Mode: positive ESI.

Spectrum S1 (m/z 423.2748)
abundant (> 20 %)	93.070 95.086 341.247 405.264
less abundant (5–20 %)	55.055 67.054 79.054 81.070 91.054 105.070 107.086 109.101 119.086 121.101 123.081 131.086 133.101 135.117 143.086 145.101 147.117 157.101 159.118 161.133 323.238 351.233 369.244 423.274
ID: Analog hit: a known compound | CC(CCC(=O)O)C1CCC2C3CC(=O)C4CC(O)CCC4(C)C3CCC12C | [M+H]+ | delta +31.9898 | +O2. That gives C24H38O6 ([M+H]+). The formula is firmer than the structure. Elutes at 6.0 min.
Assigned peaks: 423.274 C24H39O6+ (precursor) | 405.264 C24H37O5+ (loss of H2O) | 369.244 C24H33O3+ (loss of 3 H2O) | 161.133 C12H17+ | 159.118 C12H15+ | 157.101 C12H13+ | 147.117 C11H15+ | 145.101 C11H13+ | 135.117 C10H15+ | 133.101 C10H13+ | 123.081 C8H11O+ | 121.101 C9H13+ | 119.086 C9H11+ | 109.101 C8H13+ | 107.086 C8H11+ | 105.070 C8H9+ | 95.086 C7H11+ | 93.070 C7H9+ | 91.054 C7H7+ | 81.070 C6H9+ | 79.054 C6H7+

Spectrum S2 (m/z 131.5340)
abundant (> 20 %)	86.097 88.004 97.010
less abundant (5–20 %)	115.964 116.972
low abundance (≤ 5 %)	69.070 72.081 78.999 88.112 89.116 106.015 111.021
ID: No annotation. Elutes at 6.0 min.

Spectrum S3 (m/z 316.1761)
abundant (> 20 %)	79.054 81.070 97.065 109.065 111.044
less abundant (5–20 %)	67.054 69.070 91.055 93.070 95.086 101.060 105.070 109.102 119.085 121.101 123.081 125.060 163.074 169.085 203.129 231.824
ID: C15H26NO6+; most likely C15H22O6 as [M+NH4]+. No structure assigned. Elutes at 6.1 min.
Assigned peaks: 169.085 C9H13O3+ (loss of C6H13NO3) | 125.060 C7H9O2+ (loss of C8H17NO4) | 123.081 C8H11O+ (loss of C7H15NO5) | 121.101 C9H13+ (loss of C6H13NO6) | 119.085 C9H11+ (loss of C6H15NO6) | 111.044 C6H7O2+ | 109.102 C8H13+ | 109.065 C7H9O+ | 105.070 C8H9+ | 101.060 C5H9O2+ | 97.065 C6H9O+ | 95.086 C7H11+ | 93.070 C7H9+ | 91.055 C7H7+ | 81.070 C6H9+ | 79.054 C6H7+ | 69.070 C5H9+ | 67.054 C5H7+

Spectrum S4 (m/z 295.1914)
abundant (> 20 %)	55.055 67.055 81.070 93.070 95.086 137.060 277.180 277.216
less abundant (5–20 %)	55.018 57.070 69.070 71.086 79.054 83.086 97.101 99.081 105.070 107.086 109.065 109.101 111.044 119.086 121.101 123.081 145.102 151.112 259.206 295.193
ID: Composition C17H27O4+; not identified further. Elutes at 6.2 min.
Assigned peaks: 295.193 C17H27O4+ (precursor) | 277.180 C17H25O3+ (loss of H2O) | 151.112 C10H15O+ (loss of C7H12O3) | 145.102 C11H13+ (loss of C6H14O4) | 137.060 C8H9O2+ (loss of C9H18O2) | 123.081 C8H11O+ (loss of C9H16O3) | 121.101 C9H13+ (loss of C8H14O4) | 119.086 C9H11+ (loss of C8H16O4) | 111.044 C6H7O2+ (loss of C11H20O2) | 109.101 C8H13+ (loss of C9H14O4) | 109.065 C7H9O+ (loss of C10H18O3) | 107.086 C8H11+ (loss of C9H16O4) | 105.070 C8H9+ (loss of C9H18O4) | 99.081 C6H11O+ (loss of C11H16O3) | 97.101 C7H13+ (loss of C10H14O4) | 95.086 C7H11+ | 93.070 C7H9+ | 83.086 C6H11+ | 81.070 C6H9+ | 79.054 C6H7+ | 71.086 C5H11+ | 69.070 C5H9+ | 67.055 C5H7+ | 57.070 C4H9+ | 55.055 C4H7+ | 55.018 C3H3O+

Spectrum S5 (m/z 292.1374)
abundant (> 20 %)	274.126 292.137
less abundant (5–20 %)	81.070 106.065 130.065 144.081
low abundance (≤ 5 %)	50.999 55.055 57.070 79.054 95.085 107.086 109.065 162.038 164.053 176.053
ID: C16H22NO2S+; most likely C16H21NO2S as [M+H]+. No structure assigned. Elutes at 6.3 min.
Assigned peaks: 292.137 C16H22NO2S+ (precursor) | 274.126 C16H20NOS+ (loss of H2O) | 176.053 C10H10NS+ (loss of C6H12O2) | 164.053 C9H10NS+ (loss of C7H12O2) | 162.038 C9H8NS+ (loss of C7H14O2) | 144.081 C10H10N+ (loss of C6H12O2S) | 130.065 C9H8N+ (loss of C7H14O2S) | 109.065 C7H9O+ (loss of C9H13NOS) | 107.086 C8H11+ (loss of C8H11NO2S) | 106.065 C7H8N+ (loss of C9H14O2S) | 95.085 C7H11+ (loss of C9H11NO2S) | 81.070 C6H9+ | 79.054 C6H7+ | 57.070 C4H9+ | 55.055 C4H7+

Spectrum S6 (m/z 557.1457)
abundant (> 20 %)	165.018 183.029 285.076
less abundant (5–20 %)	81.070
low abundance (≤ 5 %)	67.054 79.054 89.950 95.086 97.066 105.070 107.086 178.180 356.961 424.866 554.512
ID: C31H25O10+; most likely C31H24O10 as [M+H]+. No structure assigned. Elutes at 6.4 min.
Structure candidates for C31H24O10 [M+H]+, most likely first: O=C1CC(c2ccc(O)cc2)Oc2cc(O)c(Cc3c(O)cc(O)c4c3OC(c3ccc(O)cc3)CC4=O)c(O)c21 (in silico) (0.10) | O=C(C=Cc1ccc(O)cc1)c1c(O)cc(O)c(Cc2c(O)cc(O)c(C(=O)C=Cc3ccc(O)cc3)c2O)c1O (in silico) (0.09) | not listed (0.81)
Assigned peaks: 285.076 C16H13O5+ | 183.029 C8H7O5+ | 165.018 C8H5O4+ | 107.086 C8H11+ | 81.070 C6H9+

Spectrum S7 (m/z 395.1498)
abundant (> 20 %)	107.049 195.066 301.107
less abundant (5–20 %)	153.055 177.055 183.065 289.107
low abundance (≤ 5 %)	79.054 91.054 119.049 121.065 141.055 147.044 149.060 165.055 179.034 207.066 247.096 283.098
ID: Composition C23H23O6+; not identified further. Elutes at 6.6 min.
Assigned peaks: 301.107 C17H17O5+ (loss of C6H6O) | 289.107 C16H17O5+ (loss of C7H6O) | 207.066 C11H11O4+ (loss of C12H12O2) | 195.066 C10H11O4+ | 183.065 C9H11O4+ | 177.055 C10H9O3+ | 153.055 C8H9O3+ | 149.060 C9H9O2+ | 107.049 C7H7O+

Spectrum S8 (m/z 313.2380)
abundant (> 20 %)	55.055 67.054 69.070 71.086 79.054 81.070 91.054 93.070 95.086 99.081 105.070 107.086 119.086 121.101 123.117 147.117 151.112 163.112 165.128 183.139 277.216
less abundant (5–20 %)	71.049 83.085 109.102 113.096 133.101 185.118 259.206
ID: Composition C18H33O4+; not identified further. Elutes at 6.7 min.
Assigned peaks: 277.216 C18H29O2+ (loss of 2 H2O) | 259.206 C18H27O+ (loss of 3 H2O) | 185.118 C10H17O3+ (loss of C8H16O) | 183.139 C11H19O2+ (loss of C7H14O2) | 165.128 C11H17O+ (loss of C7H16O3) | 163.112 C11H15O+ (loss of C7H18O3) | 151.112 C10H15O+ (loss of C8H18O3) | 147.117 C11H15+ (loss of C7H18O4) | 133.101 C10H13+ (loss of C8H20O4) | 123.117 C9H15+ (loss of C9H18O4) | 121.101 C9H13+ (loss of C9H20O4) | 119.086 C9H11+ (loss of C9H22O4) | 113.096 C7H13O+ | 109.102 C8H13+ | 107.086 C8H11+ | 105.070 C8H9+ | 99.081 C6H11O+ | 95.086 C7H11+ | 93.070 C7H9+ | 91.054 C7H7+ | 83.085 C6H11+ | 81.070 C6H9+ | 79.054 C6H7+ | 71.086 C5H11+ | 71.049 C4H7O+ | 69.070 C5H9+ | 67.054 C5H7+ | 55.055 C4H7+

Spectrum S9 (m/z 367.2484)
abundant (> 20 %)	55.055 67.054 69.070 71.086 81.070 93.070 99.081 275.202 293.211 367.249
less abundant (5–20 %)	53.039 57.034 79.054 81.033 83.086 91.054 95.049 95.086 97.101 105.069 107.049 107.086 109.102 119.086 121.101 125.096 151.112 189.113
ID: Composition C21H35O5+; not identified further. Elutes at 6.9 min.
Assigned peaks: 367.249 C21H35O5+ (precursor) | 293.211 C18H29O3+ (loss of C3H6O2) | 275.202 C18H27O2+ (loss of C3H8O3) | 189.113 C9H17O4+ (loss of C12H18O) | 151.112 C10H15O+ | 125.096 C8H13O+ | 121.101 C9H13+ | 119.086 C9H11+ | 109.102 C8H13+ | 107.086 C8H11+ | 107.049 C7H7O+ | 105.069 C8H9+ | 99.081 C6H11O+ | 97.101 C7H13+ | 95.086 C7H11+ | 95.049 C6H7O+ | 93.070 C7H9+ | 91.054 C7H7+ | 83.086 C6H11+ | 81.070 C6H9+ | 81.033 C5H5O+ | 79.054 C6H7+ | 71.086 C5H11+ | 69.070 C5H9+ | 67.054 C5H7+ | 57.034 C3H5O+ | 55.055 C4H7+ | 53.039 C4H5+

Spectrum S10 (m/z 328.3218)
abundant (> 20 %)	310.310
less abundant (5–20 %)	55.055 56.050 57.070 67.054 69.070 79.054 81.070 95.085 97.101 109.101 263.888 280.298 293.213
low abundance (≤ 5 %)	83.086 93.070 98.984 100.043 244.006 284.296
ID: C20H42NO2+; most likely C20H41NO2 as [M+H]+. No structure assigned. Elutes at 7.2 min.
Assigned peaks: 310.310 C20H40NO+ (loss of H2O) | 284.296 C18H38NO+ (loss of C2H4O) | 109.101 C8H13+ | 97.101 C7H13+ | 95.085 C7H11+ | 93.070 C7H9+ | 83.086 C6H11+ | 81.070 C6H9+ | 79.054 C6H7+ | 69.070 C5H9+ | 67.054 C5H7+ | 57.070 C4H9+ | 56.050 C3H6N+ | 55.055 C4H7+

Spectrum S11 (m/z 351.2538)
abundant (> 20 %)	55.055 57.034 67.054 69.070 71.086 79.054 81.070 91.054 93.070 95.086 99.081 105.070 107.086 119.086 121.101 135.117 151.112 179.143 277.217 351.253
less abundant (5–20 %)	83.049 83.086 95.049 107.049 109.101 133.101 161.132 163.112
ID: Composition C21H35O4+; not identified further. Elutes at 7.2 min.
Assigned peaks: 351.253 C21H35O4+ (precursor) | 277.217 C18H29O2+ (loss of C3H6O2) | 179.143 C12H19O+ (loss of C9H16O3) | 163.112 C11H15O+ (loss of C10H20O3) | 161.132 C12H17+ (loss of C9H18O4) | 151.112 C10H15O+ | 135.117 C10H15+ | 133.101 C10H13+ | 121.101 C9H13+ | 119.086 C9H11+ | 109.101 C8H13+ | 107.086 C8H11+ | 107.049 C7H7O+ | 105.070 C8H9+ | 99.081 C6H11O+ | 95.086 C7H11+ | 95.049 C6H7O+ | 93.070 C7H9+ | 91.054 C7H7+ | 83.086 C6H11+ | 83.049 C5H7O+ | 81.070 C6H9+ | 79.054 C6H7+ | 71.086 C5H11+ | 69.070 C5H9+ | 67.054 C5H7+ | 57.034 C3H5O+ | 55.055 C4H7+

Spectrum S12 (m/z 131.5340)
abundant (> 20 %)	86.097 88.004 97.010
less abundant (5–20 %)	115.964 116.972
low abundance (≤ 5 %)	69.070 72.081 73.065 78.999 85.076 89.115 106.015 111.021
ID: No confident match or formula. Elutes at 7.2 min.

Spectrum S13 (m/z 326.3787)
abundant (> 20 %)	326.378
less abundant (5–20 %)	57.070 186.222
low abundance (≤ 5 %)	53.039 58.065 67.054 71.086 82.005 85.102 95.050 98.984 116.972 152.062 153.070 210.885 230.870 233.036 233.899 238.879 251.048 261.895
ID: Composition C22H48N+; not identified further. Elutes at 7.3 min.
Assigned peaks: 326.378 C22H48N+ (precursor) | 186.222 C12H28N+ (loss of C10H20) | 85.102 C6H13+ | 71.086 C5H11+ | 58.065 C3H8N+ | 57.070 C4H9+

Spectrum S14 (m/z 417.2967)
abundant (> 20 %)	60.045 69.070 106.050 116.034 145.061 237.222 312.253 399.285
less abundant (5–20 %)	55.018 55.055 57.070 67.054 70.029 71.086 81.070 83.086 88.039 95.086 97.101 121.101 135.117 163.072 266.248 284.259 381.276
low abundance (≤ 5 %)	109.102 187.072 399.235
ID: Level 3: related to the [M+H]+ ion of 3-hydroxyhexadecanoyl serine, CCCCCCCCCCCCCC(O)CC(=O)NC(CO)C(=O)O, with +C2H3NO (+57.0215 Da). Likely C21H40N2O6, observed as [M+H]+. The scaffold is a hypothesis. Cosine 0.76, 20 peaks. Elutes at 7.5 min.
Assigned peaks: 399.285 C21H39N2O5+ (loss of H2O) | 381.276 C21H37N2O4+ (loss of 2 H2O) | 237.222 C16H29O+ (loss of C5H12N2O5) | 187.072 C7H11N2O4+ | 163.072 C5H11N2O4+ | 145.061 C5H9N2O3+ | 135.117 C10H15+ | 121.101 C9H13+ | 109.102 C8H13+ | 106.050 C3H8NO3+ | 97.101 C7H13+ | 95.086 C7H11+ | 88.039 C3H6NO2+ | 83.086 C6H11+ | 81.070 C6H9+ | 71.086 C5H11+ | 69.070 C5H9+ | 67.054 C5H7+ | 60.045 C2H6NO+ | 57.070 C4H9+ | 55.055 C4H7+

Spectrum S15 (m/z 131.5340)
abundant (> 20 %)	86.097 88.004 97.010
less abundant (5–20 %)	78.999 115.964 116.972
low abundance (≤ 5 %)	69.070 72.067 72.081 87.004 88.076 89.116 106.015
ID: Unassigned. Elutes at 7.5 min.

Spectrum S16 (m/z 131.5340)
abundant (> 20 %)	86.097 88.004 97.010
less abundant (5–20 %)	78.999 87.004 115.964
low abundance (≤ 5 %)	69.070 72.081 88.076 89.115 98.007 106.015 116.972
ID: No annotation. Elutes at 7.6 min.

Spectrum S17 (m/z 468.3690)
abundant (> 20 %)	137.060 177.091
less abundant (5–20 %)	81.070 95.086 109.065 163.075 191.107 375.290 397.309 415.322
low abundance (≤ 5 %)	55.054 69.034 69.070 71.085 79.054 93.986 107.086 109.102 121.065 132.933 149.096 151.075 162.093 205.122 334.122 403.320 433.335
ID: Composition C27H50NO5+; not identified further. Elutes at 7.7 min.
Assigned peaks: 415.322 C27H43O3+ (loss of 2 H2O + NH3) | 397.309 C27H41O2+ (loss of H9NO3) | 375.290 C24H39O3+ (loss of C3H11NO2) | 191.107 C12H15O2+ | 177.091 C11H13O2+ | 163.075 C10H11O2+ | 137.060 C8H9O2+ | 121.065 C8H9O+ | 109.065 C7H9O+ | 95.086 C7H11+ | 81.070 C6H9+

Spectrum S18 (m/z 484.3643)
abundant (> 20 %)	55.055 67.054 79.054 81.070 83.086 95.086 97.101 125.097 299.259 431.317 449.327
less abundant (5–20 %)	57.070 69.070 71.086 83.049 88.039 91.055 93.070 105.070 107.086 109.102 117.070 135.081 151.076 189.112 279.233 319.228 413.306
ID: Ion formula probably C27H50NO6+. Elutes at 7.7 min.
Assigned peaks: 449.327 C27H45O5+ (loss of H2O + NH3) | 431.317 C27H43O4+ (loss of 2 H2O + NH3) | 413.306 C27H41O3+ (loss of H9NO3) | 299.259 C18H35O3+ (loss of C9H15NO3) | 279.233 C18H31O2+ | 189.112 C9H17O4+ | 151.076 C9H11O2+ | 135.081 C9H11O+ | 125.097 C8H13O+ | 117.070 C9H9+ | 109.102 C8H13+ | 107.086 C8H11+ | 105.070 C8H9+ | 97.101 C7H13+ | 95.086 C7H11+ | 93.070 C7H9+ | 91.055 C7H7+ | 88.039 C3H6NO2+ | 83.086 C6H11+ | 83.049 C5H7O+ | 81.070 C6H9+ | 79.054 C6H7+ | 71.086 C5H11+ | 69.070 C5H9+ | 67.054 C5H7+ | 57.070 C4H9+ | 55.055 C4H7+

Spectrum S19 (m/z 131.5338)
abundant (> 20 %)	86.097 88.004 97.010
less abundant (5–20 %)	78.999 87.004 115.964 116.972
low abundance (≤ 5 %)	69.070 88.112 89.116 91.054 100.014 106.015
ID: No annotation. Elutes at 7.7 min.

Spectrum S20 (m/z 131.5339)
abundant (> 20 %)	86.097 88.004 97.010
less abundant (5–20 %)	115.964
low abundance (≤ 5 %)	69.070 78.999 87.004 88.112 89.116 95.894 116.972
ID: Unknown. Elutes at 7.8 min.

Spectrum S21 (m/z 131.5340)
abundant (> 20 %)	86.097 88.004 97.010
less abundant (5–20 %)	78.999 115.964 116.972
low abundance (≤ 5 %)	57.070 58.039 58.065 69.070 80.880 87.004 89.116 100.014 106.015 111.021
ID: No annotation. Elutes at 7.9 min.

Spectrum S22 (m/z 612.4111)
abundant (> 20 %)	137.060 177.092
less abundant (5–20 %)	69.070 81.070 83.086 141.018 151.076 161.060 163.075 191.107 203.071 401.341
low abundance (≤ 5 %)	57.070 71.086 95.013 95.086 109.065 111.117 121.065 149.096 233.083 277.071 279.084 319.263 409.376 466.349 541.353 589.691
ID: C33H58NO9+; most likely C33H54O9 as [M+NH4]+. No structure assigned. Elutes at 8.0 min.
Assigned peaks: 401.341 C27H45O2+ | 277.071 C14H13O6+ | 203.071 C12H11O3+ | 191.107 C12H15O2+ | 177.092 C11H13O2+ | 163.075 C10H11O2+ | 161.060 C10H9O2+ | 151.076 C9H11O2+ | 141.018 C6H5O4+ | 137.060 C8H9O2+ | 109.065 C7H9O+ | 83.086 C6H11+ | 81.070 C6H9+ | 69.070 C5H9+

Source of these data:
Source: Mus musculus
Acquired on: Q Exactive
Study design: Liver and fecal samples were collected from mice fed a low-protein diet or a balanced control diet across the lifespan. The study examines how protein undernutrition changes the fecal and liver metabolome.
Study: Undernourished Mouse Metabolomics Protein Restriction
